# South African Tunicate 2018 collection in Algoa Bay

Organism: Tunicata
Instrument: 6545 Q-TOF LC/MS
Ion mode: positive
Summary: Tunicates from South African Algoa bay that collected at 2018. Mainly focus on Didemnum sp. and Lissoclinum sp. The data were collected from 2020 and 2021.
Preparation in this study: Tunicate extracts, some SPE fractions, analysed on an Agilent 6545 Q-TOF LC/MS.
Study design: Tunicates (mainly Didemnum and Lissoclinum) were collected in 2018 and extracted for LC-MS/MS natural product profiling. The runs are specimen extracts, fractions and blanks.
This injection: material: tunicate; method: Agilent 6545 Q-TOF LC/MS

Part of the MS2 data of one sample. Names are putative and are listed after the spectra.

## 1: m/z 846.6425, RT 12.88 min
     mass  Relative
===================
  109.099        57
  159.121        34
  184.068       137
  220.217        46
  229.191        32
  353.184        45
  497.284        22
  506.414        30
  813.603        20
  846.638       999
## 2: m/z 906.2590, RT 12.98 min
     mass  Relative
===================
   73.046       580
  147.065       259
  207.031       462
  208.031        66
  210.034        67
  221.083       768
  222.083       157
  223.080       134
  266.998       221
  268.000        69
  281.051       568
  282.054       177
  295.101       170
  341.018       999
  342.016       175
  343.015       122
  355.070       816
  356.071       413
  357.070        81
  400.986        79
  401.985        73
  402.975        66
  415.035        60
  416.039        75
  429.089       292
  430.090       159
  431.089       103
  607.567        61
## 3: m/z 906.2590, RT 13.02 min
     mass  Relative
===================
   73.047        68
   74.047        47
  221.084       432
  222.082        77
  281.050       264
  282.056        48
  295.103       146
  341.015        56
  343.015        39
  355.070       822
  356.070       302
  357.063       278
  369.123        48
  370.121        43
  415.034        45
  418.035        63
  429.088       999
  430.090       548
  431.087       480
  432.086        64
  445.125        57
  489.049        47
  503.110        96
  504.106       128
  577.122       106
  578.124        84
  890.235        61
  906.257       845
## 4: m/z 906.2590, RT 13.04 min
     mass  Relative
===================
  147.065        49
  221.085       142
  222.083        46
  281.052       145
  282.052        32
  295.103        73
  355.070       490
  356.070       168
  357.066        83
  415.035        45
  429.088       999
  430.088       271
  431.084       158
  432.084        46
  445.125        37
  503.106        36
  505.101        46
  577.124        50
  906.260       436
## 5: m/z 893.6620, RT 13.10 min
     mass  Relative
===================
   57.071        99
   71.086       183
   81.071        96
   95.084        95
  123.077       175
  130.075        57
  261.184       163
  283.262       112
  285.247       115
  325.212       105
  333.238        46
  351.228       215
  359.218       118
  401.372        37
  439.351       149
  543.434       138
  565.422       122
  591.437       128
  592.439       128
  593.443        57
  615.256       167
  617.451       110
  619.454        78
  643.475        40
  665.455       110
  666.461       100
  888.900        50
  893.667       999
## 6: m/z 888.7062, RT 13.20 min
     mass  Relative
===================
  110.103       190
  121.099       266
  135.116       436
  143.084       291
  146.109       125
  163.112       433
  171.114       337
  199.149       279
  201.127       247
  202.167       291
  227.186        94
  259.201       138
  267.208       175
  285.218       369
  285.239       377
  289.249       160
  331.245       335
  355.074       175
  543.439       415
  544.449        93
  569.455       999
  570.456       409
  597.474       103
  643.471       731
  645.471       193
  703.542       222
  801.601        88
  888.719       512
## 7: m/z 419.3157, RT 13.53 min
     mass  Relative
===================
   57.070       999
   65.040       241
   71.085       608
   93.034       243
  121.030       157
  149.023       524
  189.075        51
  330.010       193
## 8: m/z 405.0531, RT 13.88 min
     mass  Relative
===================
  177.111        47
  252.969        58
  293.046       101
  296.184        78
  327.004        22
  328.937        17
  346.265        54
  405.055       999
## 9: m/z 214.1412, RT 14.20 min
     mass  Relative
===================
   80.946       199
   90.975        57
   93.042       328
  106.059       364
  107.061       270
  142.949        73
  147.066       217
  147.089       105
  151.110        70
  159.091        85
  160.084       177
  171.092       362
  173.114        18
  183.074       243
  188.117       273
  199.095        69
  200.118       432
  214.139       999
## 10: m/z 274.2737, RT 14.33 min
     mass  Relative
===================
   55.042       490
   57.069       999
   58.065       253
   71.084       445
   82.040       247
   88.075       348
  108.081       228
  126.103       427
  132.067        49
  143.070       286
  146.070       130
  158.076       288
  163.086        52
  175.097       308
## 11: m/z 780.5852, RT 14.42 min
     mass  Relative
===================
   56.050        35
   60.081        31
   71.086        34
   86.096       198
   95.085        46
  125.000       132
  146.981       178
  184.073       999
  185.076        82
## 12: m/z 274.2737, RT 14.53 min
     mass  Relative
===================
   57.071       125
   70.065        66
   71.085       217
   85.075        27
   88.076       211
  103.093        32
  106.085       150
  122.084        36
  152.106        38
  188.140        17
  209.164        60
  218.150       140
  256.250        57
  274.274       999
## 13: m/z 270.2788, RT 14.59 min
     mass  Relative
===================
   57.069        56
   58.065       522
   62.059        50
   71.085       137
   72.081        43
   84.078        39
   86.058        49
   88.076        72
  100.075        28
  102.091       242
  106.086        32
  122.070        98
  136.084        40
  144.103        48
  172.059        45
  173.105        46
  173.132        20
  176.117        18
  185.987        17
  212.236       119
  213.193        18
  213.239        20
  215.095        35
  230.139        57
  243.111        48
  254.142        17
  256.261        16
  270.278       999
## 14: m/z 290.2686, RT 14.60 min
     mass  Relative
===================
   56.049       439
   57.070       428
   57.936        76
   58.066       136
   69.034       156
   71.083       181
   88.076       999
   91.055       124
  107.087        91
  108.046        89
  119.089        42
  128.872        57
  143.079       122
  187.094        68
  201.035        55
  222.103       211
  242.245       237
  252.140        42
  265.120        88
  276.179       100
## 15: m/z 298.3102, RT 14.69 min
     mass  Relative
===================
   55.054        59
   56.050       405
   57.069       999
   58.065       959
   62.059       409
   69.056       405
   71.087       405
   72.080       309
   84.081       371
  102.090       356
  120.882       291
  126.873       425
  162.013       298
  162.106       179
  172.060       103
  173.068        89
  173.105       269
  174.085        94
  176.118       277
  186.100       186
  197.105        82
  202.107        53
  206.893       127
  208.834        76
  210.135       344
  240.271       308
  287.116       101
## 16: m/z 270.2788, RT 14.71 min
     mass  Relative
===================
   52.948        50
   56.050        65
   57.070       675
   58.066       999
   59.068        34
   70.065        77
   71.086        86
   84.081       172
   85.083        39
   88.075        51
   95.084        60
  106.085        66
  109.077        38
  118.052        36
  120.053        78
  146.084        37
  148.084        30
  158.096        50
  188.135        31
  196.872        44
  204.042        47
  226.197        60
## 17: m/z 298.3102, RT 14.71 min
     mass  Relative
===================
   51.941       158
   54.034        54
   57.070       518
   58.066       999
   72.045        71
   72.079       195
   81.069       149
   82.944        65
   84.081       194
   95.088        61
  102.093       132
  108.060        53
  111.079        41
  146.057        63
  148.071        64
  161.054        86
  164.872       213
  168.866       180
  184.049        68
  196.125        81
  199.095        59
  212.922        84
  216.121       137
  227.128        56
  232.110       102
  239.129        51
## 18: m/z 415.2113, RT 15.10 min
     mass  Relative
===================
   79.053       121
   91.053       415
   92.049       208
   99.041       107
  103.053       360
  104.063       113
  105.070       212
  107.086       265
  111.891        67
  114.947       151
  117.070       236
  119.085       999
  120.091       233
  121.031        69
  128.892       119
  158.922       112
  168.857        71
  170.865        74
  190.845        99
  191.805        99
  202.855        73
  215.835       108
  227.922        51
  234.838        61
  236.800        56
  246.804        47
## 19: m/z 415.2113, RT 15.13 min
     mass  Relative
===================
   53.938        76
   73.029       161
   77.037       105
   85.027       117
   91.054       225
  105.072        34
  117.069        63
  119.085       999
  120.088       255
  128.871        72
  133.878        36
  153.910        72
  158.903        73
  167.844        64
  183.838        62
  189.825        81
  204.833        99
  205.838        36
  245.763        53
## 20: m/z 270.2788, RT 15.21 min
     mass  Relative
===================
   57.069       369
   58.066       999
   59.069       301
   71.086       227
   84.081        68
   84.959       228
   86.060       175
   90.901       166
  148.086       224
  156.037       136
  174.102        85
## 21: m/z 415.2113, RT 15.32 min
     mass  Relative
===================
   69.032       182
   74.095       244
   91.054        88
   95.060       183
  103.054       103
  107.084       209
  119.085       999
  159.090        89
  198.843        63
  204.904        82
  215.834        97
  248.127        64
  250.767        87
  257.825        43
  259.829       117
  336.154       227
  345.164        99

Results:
1 (846.6425): No confident match or formula.
2 (906.2590): No confident match or formula.
3 (906.2590): Not annotated.
4 (906.2590): Unknown.
5 (893.6620): No annotation.
6 (888.7062): Assigned ions: 643.471 C43H63O4+, 569.455 C37H61O4+, 543.439 C35H59O4+, 135.116 C10H15+. [M+NH4]+ of TG 54:10, C57H90O6 (rule-based lipid annotation).
7 (419.3157): Main product ions: 149.023 C8H5O3+, 71.085 C5H11+, 57.070 C4H9+. Level 2: Diisononyl phthalate | C26H42O4 | [M+H]+ | C(CCCOC(=O)c1ccccc1C(=O)OCCCCCCC(C)C)CCC(C)C No standard was run, so an isomer is possible.
8 (405.0531): No annotation.
9 (214.1412): Unassigned.
10 (274.2737): Composition C16H36NO2+; not identified further.
Candidates for C16H32O2 [M+NH4]+, with the chance of each: Palmitic acid, CCCCCCCCCCCCCCCC(=O)O: 30% | 9,13-dimethyltetradecanoic acid, CC(C)CCCC(C)CCCCCCCC(=O)O: 4% | not listed: 66%
11 (780.5852): C45H83NO7P+; most likely C45H82NO7P as [M+H]+. No structure assigned. Class: Glycerophospholipids.
12 (274.2737): Fragments: 106.085 C4H12NO2+, 88.076 C4H10NO+, 71.085 C5H11+, 70.065 C4H8N+, 57.071 C4H9+. C16H36NO2+; most likely C16H35NO2 as [M+H]+. No structure assigned.
Candidates, with the chance of each: Lauryldiethanolamine, CCCCCCCCCCCCN(CCO)CCO as [M+H]+: 44% | Palmitic acid, CCCCCCCCCCCCCCCC(=O)O as [M+NH4]+: 35% | Methyl pentadecanoate, CCCCCCCCCCCCCCC(=O)OC as [M+NH4]+: 4% | not listed: 17%
13 (270.2788): Assigned ions: 102.091 C5H12NO+, 58.065 C3H8N+. Composition C17H36NO+; not identified further.
14 (290.2686): Composition C16H36NO3+; not identified further.
15 (298.3102): Assigned ions: 58.065 C3H8N+, 57.069 C4H9+, 56.050 C3H6N+. Composition C19H40NO+; not identified further.
16 (270.2788): Composition C17H36NO+; not identified further.
17 (298.3102): Composition C19H40NO+; not identified further.
18 (415.2113): Composition C24H31O6+; not identified further.
Candidates for C24H32O7 [M+H-H2O]+, with the chance of each: Schizandrin, COc1cc2c(c(OC)c1OC)-c1c(cc(OC)c(OC)c1OC)CC(C)(O)C(C)C2: 24% | not listed: 76%
19 (415.2113): Composition C24H31O6+; not identified further.
20 (270.2788): Fragments: 86.060 C4H8NO+, 71.086 C5H11+, 58.066 C3H8N+, 57.069 C4H9+. Composition C17H36NO+; not identified further.
Candidates for C17H35NO [M+H]+, with the chance of each: 4-tridecylmorpholine, CCCCCCCCCCCCCN1CCOCC1: 11% | not listed: 89%
21 (415.2113): Composition C24H31O6+; not identified further.
Candidates, with the chance of each: Schizandrin, COc1cc2c(c(OC)c1OC)-c1c(cc(OC)c(OC)c1OC)CC(C)(O)C(C)C2 as [M+H-H2O]+: 30% | Dimethyldibenzylidene sorbitol, Cc1ccc(C2OC3COC(c4ccc(C)c(C)c4)OC3C(C(O)CO)O2)cc1C as [M+H]+: 9% | not listed: 61%
